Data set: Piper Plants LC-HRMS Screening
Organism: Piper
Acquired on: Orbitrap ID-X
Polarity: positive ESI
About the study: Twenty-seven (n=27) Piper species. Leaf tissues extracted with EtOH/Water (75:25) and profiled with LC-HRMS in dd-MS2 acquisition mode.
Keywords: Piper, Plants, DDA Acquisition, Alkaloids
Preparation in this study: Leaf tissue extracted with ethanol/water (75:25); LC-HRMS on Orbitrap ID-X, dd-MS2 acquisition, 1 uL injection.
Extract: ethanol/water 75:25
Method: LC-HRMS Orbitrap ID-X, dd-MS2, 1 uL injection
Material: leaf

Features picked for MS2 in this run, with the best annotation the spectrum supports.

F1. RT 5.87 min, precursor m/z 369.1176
175.039	100	C10H7O3+
207.065	95	C11H11O4+
147.044	44	C9H7O2+
119.049	27	C8H7O+
69.033	27	C4H5O+
91.054	6	C7H7+
127.039	4	C6H7O3+
Call: Composition C17H21O9+; not identified further.
Possible structures for C17H22O10 [M+H-H2O]+ (probability): COc1cc(C=CC(=O)OC2C(O)C(O)OC(CO)C2O)cc(OC)c1O (0.06) | Sinapoylhexoside, COc1cc(C=CC(=O)OC2OC(CO)C(O)C(O)C2O)cc(OC)c1O (0.05) | COc1cc(C=CC(=O)OCC2OC(O)C(O)C(O)C2O)cc(OC)c1O (0.04) | other (0.85)

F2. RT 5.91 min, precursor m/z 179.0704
137.059	100	C8H9O2+
109.065	29	C7H9O+
55.018	25	C3H3O+
55.934	22
91.054	17	C7H7+
79.054	13	C6H7+
133.065	13	C9H9O+
136.052	11	C8H8O2+•
164.047	10
95.049	8	C6H7O+
Call: Likely formula C10H10O3 ([M+H]+, ion C10H11O3+).

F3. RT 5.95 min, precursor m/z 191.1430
79.054	100	C6H7+
81.070	67	C6H9+
133.102	67	C10H13+
107.086	48	C8H11+
105.070	39	C8H9+
91.055	38	C7H7+
69.034	37	C4H5O+
116.967	27
93.070	24	C7H9+
55.054	20	C4H7+
Call: Composition C13H19O+; not identified further.

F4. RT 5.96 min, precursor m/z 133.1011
105.070	100	C8H9+
79.054	56	C6H7+
91.054	46	C7H7+
95.049	29
103.054	27	C8H7+
133.101	14	precursor
55.018	14
90.046	13	C7H6+•
118.041	10
115.054	9
Call: Composition C10H13+; not identified further.

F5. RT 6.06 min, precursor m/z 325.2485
154.123	100	C9H16NO+
171.149	20	C9H19N2O+
109.101	17	C8H13+
67.054	7	C5H7+
137.096	4	C9H13O+
69.070	4	C5H9+
Call: Likely formula C18H32N2O3 ([M+H]+, ion C18H33N2O3+).

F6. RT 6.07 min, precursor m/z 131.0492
103.054	100	C8H7+
95.049	46
71.929	17
77.038	9	C6H5+
72.937	7
107.950	4
Call: Composition C9H7O+; not identified further.

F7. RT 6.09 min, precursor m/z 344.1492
175.039	100	C10H7O3+
207.065	71	C11H11O4+
121.065	65	C8H9O+
147.044	54	C9H7O2+ coumaroyl acylium
119.049	33	C8H7O+
91.054	8	C7H7+ benzyl/tropylium
93.070	5	C7H9+
Call: C19H21NO5, seen as [M+H]+. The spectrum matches N-trans-Sinapoyltyramine, Oc1ccc(CCNC(=O)C=Cc2cc(OC)c(O)c(OC)c2)cc1 (MSI level 2). Isomers are not excluded.

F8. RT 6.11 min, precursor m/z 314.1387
121.064	100	C8H9O+
177.055	95	C10H9O3+ feruloyl acylium
145.028	79	C9H5O2+
117.033	14	C8H5O+
93.070	9	C7H9+
Call: Putatively feruloyltyramine (C18H19NO4, [M+H]+): COc1cc(C=CC(=O)NCCc2ccc(O)cc2)ccc1O Regioisomers cannot be ruled out by MS2.

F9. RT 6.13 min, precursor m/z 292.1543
191.070	100	C11H11O3+
147.044	91	C9H7O2+
163.075	23	C10H11O2+
119.049	13	C8H7O+
84.081	10	C5H10N+
148.052	4
Call: Composition C16H22NO4+; not identified further.

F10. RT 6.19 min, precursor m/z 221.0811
147.044	100	C9H7O2+
163.039	84	C9H7O3+
162.067	52	C10H10O2+•
135.044	45	C8H7O2+
190.062	37	C11H10O3+•
178.063	34	C10H10O3+•
119.049	34	C8H7O+
175.039	31	C10H7O3+
130.041	28	C9H6O+•
102.046	27	C8H6+•
Call: Composition C12H13O4+; not identified further.

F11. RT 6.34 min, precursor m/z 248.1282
161.060	100	C10H9O2+
133.065	48	C9H9O+
70.065	25	C4H8N+
Call: Composition C14H18NO3+; not identified further. Possibly formed in the source.

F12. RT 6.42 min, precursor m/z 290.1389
147.044	100	C9H7O2+
119.049	15	C8H7O+
84.081	13	C5H10N+
144.102	5	C7H14NO2+
Call: Likely formula C16H19NO4 ([M+H]+, ion C16H20NO4+).
Possible structures for C16H19NO4 [M+H]+ (probability): COC(=O)C1CCCCN1C(=O)C=Cc1ccc(O)cc1 (0.13) | O=C(O)CC1CCCCN1C(=O)C=Cc1ccc(O)cc1 (0.07) | other (0.80)

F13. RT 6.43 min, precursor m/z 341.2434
154.122	100	C9H16NO+
171.149	21	C9H19N2O+
109.101	11	C8H13+
163.075	7	C10H11O2+
105.070	7	C8H9+
67.054	6	C5H7+
93.070	5	C7H9+
165.054	4	C9H9O3+
153.139	4	C9H17N2+
Call: Likely formula C18H32N2O4 ([M+H]+, ion C18H33N2O4+).

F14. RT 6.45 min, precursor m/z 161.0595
133.065	100	C9H9O+
118.041	68	C8H6O+•
79.054	58	C6H7+
103.054	54	C8H7+
95.049	34	C6H7O+
90.046	34	C7H6+•
105.070	21	C8H9+
161.060	6	precursor
91.054	4	C7H7+
Call: Composition C10H9O2+; not identified further.

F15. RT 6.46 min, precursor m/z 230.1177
161.060	100	C10H9O2+
133.065	77	C9H9O+
96.044	32	C5H6NO+
68.049	17	C4H6N+
118.041	7
79.054	6	C6H7+
103.054	6	C8H7+
105.070	5	C8H9+
Call: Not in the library, but it fragments like Piperlotine A (COc1ccc(C=CC(=O)N2CCCC2)cc1) offset by -2.0157 = -H2. Ion C14H16NO2+, neutral C14H15NO2. Suggests two fewer hydrogens (one more ring or double bond).

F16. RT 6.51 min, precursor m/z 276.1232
131.049	100	C9H7O+
103.054	25	C8H7+
84.044	18	C4H6NO+
151.075	9	C9H11O2+
205.050	7	C11H9O4+
Call: Likely formula C15H17NO4 ([M+H]+, ion C15H18NO4+).

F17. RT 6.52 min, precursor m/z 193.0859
151.075	100	C9H11O2+
105.070	22	C8H9+
193.086	11	precursor
79.054	10	C6H7+
150.068	10
133.065	9	C9H9O+
107.049	8	C7H7O+
91.054	8	C7H7+
165.091	8	C10H13O2+
135.044	7	C8H7O2+
Call: Composition C11H13O3+; not identified further. Possibly formed in the source.

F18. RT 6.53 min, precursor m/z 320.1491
177.055	100	C10H9O3+
145.028	50	C9H5O2+
221.081	26	C12H13O4+
190.062	10	C11H10O3+•
193.086	10	C11H13O3+
117.033	7	C8H5O+
161.060	4	C10H9O2+
Call: Composition C17H22NO5+; not identified further.

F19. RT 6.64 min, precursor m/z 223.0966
190.062	100	C11H10O3+•
193.049	58	C10H9O4+
162.067	55	C10H10O2+•
179.070	50	C10H11O3+
223.097	38	precursor
181.086	36	C10H13O3+
120.057	33	C8H8O+•
208.073	32	C11H12O4+•
161.060	29	C10H9O2+
134.072	27	C9H10O+•
Call: Composition C12H15O4+; not identified further.

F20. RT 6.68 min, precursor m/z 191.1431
109.101	100	C8H13+
67.054	62	C5H7+
91.054	62	C7H7+
109.065	60	C7H9O+
107.085	55	C8H11+
135.080	54	C9H11O+
105.070	54	C8H9+
107.049	48	C7H7O+
79.054	46	C6H7+
131.085	41	C10H11+
Call: Composition C13H19O+; not identified further.
Possible structures for C13H18O [M+H]+ (probability): 4-(2,6,6-trimethylcyclohex-2-en-1-ylidene)but-3-en-2-one, CC(=O)C=C=C1C(C)=CCCC1(C)C (0.23) | 4-(6,6-dimethyl-2-bicyclo[3.1.1]hept-2-enyl)but-3-en-2-one, CC(=O)C=CC1=CCC2CC1C2(C)C (0.15) | other (0.62)

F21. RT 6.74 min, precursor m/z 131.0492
103.054	100	C8H7+
95.049	53
71.929	27
72.937	12
107.950	6
90.947	5
77.038	5	C6H5+
89.940	4
53.038	4
Call: Composition C9H7O+; not identified further.

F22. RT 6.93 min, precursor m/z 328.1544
191.070	100	C11H11O3+
121.065	52	C8H9O+
163.075	11	C10H11O2+
93.070	5	C7H9+
Call: Composition C19H22NO4+; not identified further. Class: Cinnamic acids and derivatives.

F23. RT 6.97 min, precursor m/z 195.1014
105.069	100	C8H9+
72.937	91
103.054	72	C8H7+
90.947	47
135.080	35	C9H11O+
55.018	28	C3H3O+
89.059	27
137.059	27	C8H9O2+
165.055	26	C9H9O3+
79.054	25	C6H7+
Call: Likely formula C11H14O3 ([M+H]+, ion C11H15O3+).

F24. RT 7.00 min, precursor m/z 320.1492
70.065	100	C4H8N+
130.086	42	C6H12NO2+
107.049	33	C7H7O+
88.075	7	C4H10NO+
149.060	5	C9H9O2+
121.065	4	C8H9O+
Call: Likely formula C17H21NO5 ([M+H]+, ion C17H22NO5+).
Possible structures for C17H21NO5 [M+H]+ (probability): CC(=O)Oc1ccc(CCC(=O)N2CCC(OC(C)=O)C2)cc1 (in silico) (0.17) | other (0.83)

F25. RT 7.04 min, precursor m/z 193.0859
135.044	100	C8H7O2+
58.065	53
107.049	35	C7H7O+
118.954	9
82.933	7
119.963	5
73.899	5
185.097	5
65.940	5
64.030	4
Call: Composition C11H13O3+; not identified further.
Possible structures for C11H12O3 [M+H]+ (probability): Piperonyl acetone, CC(=O)CCc1ccc2c(c1)OCO2 (0.10) | other (0.90)

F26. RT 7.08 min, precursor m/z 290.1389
175.039	100	C10H7O3+
147.044	76	C9H7O2+
119.049	58	C8H7O+
207.065	57	C11H11O4+
161.059	31	C10H9O2+
221.081	19	C12H13O4+
110.060	15	C6H8NO+
91.054	14	C7H7+
190.062	11	C11H10O3+•
193.086	9	C11H13O3+
Call: Composition C16H20NO4+; not identified further. Class: Cinnamic acids and derivatives.

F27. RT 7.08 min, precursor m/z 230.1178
147.044	100	C9H7O2+
119.049	33	C8H7O+
110.060	16	C6H8NO+
84.080	14	C5H10N+
82.065	9	C5H8N+
82.028	8	C4H4NO+
161.060	7	C10H9O2+
91.054	7	C7H7+
67.054	5	C5H7+
Call: Composition C14H16NO2+; not identified further. Class: Cinnamic acids and derivatives.

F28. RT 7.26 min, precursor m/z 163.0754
121.065	100	C8H9O+
116.966	53
80.945	22
98.955	21
103.054	17	C8H7+
79.054	12	C6H7+
105.070	11	C8H9+
91.054	10	C7H7+
80.930	10
95.049	9	C6H7O+
Call: Composition C10H11O2+; not identified further. Possibly formed in the source.

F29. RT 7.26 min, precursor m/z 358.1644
221.081	100	C12H13O4+
121.065	40	C8H9O+
190.062	30	C11H10O3+•
193.086	22	C11H13O3+
206.057	12	C11H10O4+•
191.034	6	C10H7O4+
162.068	5
Call: Composition C20H24NO5+; not identified further. Class: Cinnamic acids and derivatives.

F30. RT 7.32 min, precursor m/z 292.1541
221.081	100	C12H13O4+
190.062	35	C11H10O3+•
193.086	25	C11H13O3+
206.057	16	C11H10O4+•
191.034	8	C10H7O4+
162.068	7
72.081	7	C4H10N+
98.060	6	C5H8NO+
178.063	6
Call: Composition C16H22NO4+; not identified further.

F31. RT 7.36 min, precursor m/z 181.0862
95.050	100	C6H7O+
91.055	88	C7H7+
79.054	84	C6H7+
57.935	55
67.054	50	C5H7+
98.962	37
81.070	36	C6H9+
116.973	29
93.070	27	C7H9+
110.073	24
Call: Composition C10H13O3+; not identified further.

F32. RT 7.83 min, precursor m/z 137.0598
79.054	100	C6H7+
95.049	85	C6H7O+
94.041	69	C6H6O+•
109.065	49	C7H9O+
66.046	44
81.070	38	C6H9+
77.038	26	C6H5+
53.038	24	C4H5+
137.060	18	precursor
65.038	13	C5H5+
Call: Composition C8H9O2+; not identified further.

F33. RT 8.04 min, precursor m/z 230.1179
161.060	100	C10H9O2+
133.065	40	C9H9O+
96.044	28	C5H6NO+
68.049	15	C4H6N+
Call: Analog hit: Piperlotine A | COc1ccc(C=CC(=O)N2CCCC2)cc1 | [M+H]+ | delta -2.0157 | -H2. Likely C14H15NO2, observed as [M+H]+. Reads as two fewer hydrogens (one more ring or double bond). Treat the relationship as a lead only.

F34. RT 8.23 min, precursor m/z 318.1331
221.081	100	C12H13O4+
190.062	52	C11H10O3+•
193.086	40	C11H13O3+
206.057	17	C11H10O4+•
162.067	12	C10H10O2+•
191.034	10	C10H7O4+
178.062	10
189.055	5	C11H9O3+
147.044	5	C9H7O2+ coumaroyl acylium
191.070	5	C11H11O3+
Call: C17H19NO5, seen as [M+H]+. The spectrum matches Piperlongumine, COc1cc(C=CC(=O)N2CCC=CC2=O)cc(OC)c1OC (MSI level 2).

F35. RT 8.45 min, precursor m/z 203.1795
105.070	100	C8H9+
147.117	79	C11H15+
95.085	58	C7H11+
119.085	52	C9H11+
133.101	41	C10H13+
81.070	33	C6H9+
91.054	25	C7H7+
93.070	20	C7H9+
109.101	20	C8H13+
67.054	18	C5H7+
Call: Composition C15H23+; not identified further.

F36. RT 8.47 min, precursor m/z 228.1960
95.086	100	C7H11+
67.054	65	C5H7+
55.054	59	C4H7+
81.070	57	C6H9+
109.102	32	C8H13+
55.935	24
83.086	18	C6H11+
69.070	17	C5H9+
93.070	10	C7H9+
79.055	10	C6H7+
Call: Composition C13H26NO2+; not identified further.

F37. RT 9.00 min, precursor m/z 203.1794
95.085	100	C7H11+
105.070	82	C8H9+
147.117	64	C11H15+
81.070	58	C6H9+
119.085	55	C9H11+
67.054	42	C5H7+
107.085	41	C8H11+
109.101	38	C8H13+
79.054	29	C6H7+
93.070	27	C7H9+
Call: Composition C15H23+; not identified further.

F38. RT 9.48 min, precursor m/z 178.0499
53.038	100	C4H5+
81.033	42	C5H5O+
110.024	33	C5H4NO2+
91.054	18	C7H7+
82.029	9	C4H4NO+
58.065	9
55.018	8	C3H3O+
94.065	6	C6H8N+
104.049	5	C7H6N+
119.049	5	C8H7O+
Call: Composition C9H8NO3+; not identified further.
